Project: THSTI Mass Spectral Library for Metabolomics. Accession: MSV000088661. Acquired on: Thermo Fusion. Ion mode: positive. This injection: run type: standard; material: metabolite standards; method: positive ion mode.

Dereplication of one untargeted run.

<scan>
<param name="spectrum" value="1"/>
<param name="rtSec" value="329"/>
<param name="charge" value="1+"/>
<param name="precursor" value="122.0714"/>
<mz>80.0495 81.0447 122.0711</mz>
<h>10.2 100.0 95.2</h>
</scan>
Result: The ion is C6H8N3+.
Assigned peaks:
  80.0495: C5H6N+ (loss of CH2N2)
  81.0447: C4H5N2+ (loss of C2H3N)
  122.0711: precursor

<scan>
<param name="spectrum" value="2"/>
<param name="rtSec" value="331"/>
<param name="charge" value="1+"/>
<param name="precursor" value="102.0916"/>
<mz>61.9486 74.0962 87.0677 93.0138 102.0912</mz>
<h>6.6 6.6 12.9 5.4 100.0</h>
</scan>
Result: The ion is C5H12NO+.
Assigned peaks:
  74.0962: C4H12N+ (loss of CO)
  102.0912: precursor

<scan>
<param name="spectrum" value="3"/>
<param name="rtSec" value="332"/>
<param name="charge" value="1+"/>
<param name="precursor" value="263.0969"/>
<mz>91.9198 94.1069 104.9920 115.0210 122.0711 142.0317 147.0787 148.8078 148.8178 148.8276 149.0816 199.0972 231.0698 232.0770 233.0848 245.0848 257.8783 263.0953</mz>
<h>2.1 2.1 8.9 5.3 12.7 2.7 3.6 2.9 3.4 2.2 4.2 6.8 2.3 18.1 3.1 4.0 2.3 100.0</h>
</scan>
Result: Thiochrome, CC1=C(CCO)SC2=Nc3nc(C)ncc3CN21; C12H14N4OS, [M+H]+. No standard was run. Class: Diazines.
Assigned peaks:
  115.0210: C5H7OS+
  122.0711: C6H8N3+
  142.0317: C6H8NOS+
  147.0787: C8H9N3+•
  149.0816: C7H9N4+
  199.0972: C11H11N4+ (loss of CH4OS)
  231.0698: C11H11N4S+ (loss of CH4O)
  232.0770: C11H12N4S+•
  233.0848: C11H13N4S+ (loss of CH2O)
  245.0848: C12H13N4S+ (loss of H2O)
  263.0953: precursor
Possible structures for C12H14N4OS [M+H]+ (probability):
  95% Thiochrome, CC1=C(CCO)SC2=Nc3nc(C)ncc3CN21
  5% not listed

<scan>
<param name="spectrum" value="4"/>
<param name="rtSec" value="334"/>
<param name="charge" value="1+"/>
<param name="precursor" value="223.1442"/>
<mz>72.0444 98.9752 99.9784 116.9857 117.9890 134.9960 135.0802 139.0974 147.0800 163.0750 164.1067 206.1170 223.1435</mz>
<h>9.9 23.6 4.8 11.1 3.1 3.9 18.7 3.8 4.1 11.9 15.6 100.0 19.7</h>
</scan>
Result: The ion is C12H19N2O2+.
Assigned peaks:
  72.0444: C3H6NO+
  135.0802: C9H11O+ (loss of C3H8N2O)
  147.0800: C10H11O+ (loss of C2H8N2O)
  163.0750: C10H11O2+ (loss of C2H8N2)
  164.1067: C10H14NO+ (loss of C2H5NO)
  206.1170: C12H16NO2+ (loss of NH3)
  223.1435: precursor

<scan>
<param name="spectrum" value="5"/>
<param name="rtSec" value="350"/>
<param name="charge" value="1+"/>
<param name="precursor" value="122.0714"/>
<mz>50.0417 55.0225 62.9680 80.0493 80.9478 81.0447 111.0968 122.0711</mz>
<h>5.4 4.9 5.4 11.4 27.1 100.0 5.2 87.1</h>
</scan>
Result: The ion is C6H8N3+. Another ion of the same compound would help confirm this.
Assigned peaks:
  80.0493: C5H6N+ (loss of CH2N2)
  81.0447: C4H5N2+ (loss of C2H3N)
  122.0711: precursor

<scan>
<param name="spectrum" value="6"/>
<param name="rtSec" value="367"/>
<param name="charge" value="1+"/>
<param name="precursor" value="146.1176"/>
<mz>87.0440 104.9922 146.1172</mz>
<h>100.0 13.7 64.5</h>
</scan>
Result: The ion is C7H16NO2+.
Assigned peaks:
  87.0440: C4H7O2+ (loss of C3H9N)
  146.1172: precursor

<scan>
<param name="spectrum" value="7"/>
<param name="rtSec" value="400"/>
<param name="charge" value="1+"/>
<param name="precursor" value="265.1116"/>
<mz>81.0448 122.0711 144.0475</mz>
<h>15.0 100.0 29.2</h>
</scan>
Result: Level 2: Thiamine | C12H17N4OS | [M]+ | Cc1ncc(C[n+]2csc(CCO)c2C)c(=N)[nH]1.
Assigned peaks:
  81.0448: C4H5N2+
  122.0711: C6H8N3+ from *Cc1cnc(C)[nH]c1=N
  144.0475: C6H10NOS+

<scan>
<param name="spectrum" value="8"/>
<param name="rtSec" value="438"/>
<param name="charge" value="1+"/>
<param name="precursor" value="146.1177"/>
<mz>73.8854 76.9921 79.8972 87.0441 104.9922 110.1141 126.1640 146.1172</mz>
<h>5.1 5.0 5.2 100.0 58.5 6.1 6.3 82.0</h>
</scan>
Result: The ion is C7H16NO2+.
Assigned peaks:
  87.0441: C4H7O2+ (loss of C3H9N)
  146.1172: precursor

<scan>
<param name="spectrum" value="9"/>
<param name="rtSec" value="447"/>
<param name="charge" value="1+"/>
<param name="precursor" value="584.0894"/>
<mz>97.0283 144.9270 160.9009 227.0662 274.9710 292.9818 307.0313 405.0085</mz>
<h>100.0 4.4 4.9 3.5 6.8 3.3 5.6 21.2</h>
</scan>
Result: [M+NH4]+ of C15H24N2O17P2. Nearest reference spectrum Uridine diphosphate glucose, c1cn(C2OC(COP(=O)(O)OP(=O)(O)OC3OC(CO)C(O)C(O)C3O)C(O)C2O)c(=O)nc1O; the fit is partial, so an isomer is as likely.
Assigned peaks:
  97.0283: C5H5O2+
  227.0662: C9H11N2O5+
  292.9818: C5H11O10P2+
  405.0085: C9H15N2O12P2+

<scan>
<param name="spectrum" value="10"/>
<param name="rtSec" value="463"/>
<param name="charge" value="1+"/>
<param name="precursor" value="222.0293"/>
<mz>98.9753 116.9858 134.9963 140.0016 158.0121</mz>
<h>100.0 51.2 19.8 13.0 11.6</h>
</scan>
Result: The ion is C5H14KNO4P+. Another ion of the same compound would help confirm this.

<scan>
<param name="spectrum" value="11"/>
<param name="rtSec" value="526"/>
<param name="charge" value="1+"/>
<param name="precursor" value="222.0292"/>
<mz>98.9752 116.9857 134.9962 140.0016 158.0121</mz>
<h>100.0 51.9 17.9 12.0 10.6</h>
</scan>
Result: The ion is C5H14KNO4P+. Another ion of the same compound would help confirm this.

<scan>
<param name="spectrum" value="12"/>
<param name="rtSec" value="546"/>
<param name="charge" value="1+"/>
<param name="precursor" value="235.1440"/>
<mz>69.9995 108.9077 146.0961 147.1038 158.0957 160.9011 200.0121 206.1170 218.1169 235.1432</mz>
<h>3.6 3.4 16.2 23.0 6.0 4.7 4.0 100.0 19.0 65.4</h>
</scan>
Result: The ion is C13H19N2O2+.
Assigned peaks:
  146.0961: C10H12N+ (loss of C3H7NO2)
  147.1038: C10H13N+•
  158.0957: C11H12N+ (loss of C2H7NO2)
  206.1170: C12H16NO2+ (loss of CH3N)
  218.1169: C13H16NO2+ (loss of NH3)
  235.1432: precursor

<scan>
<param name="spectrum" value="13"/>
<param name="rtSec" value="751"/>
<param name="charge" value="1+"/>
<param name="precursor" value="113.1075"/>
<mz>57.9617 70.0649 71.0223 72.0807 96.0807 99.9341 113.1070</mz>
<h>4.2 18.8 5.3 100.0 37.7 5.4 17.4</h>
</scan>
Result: The ion is C6H13N2+.
Assigned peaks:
  70.0649: C4H8N+ (loss of C2H5N)
  72.0807: C4H10N+ (loss of C2H3N)
  96.0807: C6H10N+ (loss of NH3)
  113.1070: precursor

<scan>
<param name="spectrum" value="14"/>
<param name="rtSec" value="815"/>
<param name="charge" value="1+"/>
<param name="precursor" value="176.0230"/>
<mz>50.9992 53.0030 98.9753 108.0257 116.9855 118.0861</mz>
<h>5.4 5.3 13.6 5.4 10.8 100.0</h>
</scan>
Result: No annotation.

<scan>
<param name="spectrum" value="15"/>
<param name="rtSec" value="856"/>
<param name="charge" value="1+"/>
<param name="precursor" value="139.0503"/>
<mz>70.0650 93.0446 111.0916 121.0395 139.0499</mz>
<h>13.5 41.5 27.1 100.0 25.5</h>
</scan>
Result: Likely formula C6H6N2O2 ([M+H]+, ion C6H7N2O2+).
Assigned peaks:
  93.0446: C5H5N2+ (loss of CH2O2)
  121.0395: C6H5N2O+ (loss of H2O)
  139.0499: precursor
Possible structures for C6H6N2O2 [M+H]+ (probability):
  48% Urocanic acid, O=C(O)C=Cc1cnc[nH]1
  7% 2-aminonicotinic acid, Nc1ncccc1C(=O)O
  6% 4-aminonicotinic acid, Nc1ccncc1C(=O)O
  4% Nicoxamat, O=C(NO)c1cccnc1
  35% not listed

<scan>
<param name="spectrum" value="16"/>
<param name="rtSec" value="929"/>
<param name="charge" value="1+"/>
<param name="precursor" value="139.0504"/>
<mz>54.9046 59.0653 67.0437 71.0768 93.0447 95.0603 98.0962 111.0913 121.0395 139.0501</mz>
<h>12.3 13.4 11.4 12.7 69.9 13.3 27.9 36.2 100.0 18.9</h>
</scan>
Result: Likely formula C6H6N2O2 ([M+H]+, ion C6H7N2O2+).
Assigned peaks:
  93.0447: C5H5N2+ (loss of CH2O2)
  95.0603: C5H7N2+ (loss of CO2)
  121.0395: C6H5N2O+ (loss of H2O)
  139.0501: precursor
Possible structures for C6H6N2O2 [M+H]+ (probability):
  34% Urocanic acid, O=C(O)C=Cc1cnc[nH]1
  5% 2-aminonicotinic acid, Nc1ncccc1C(=O)O
  61% not listed
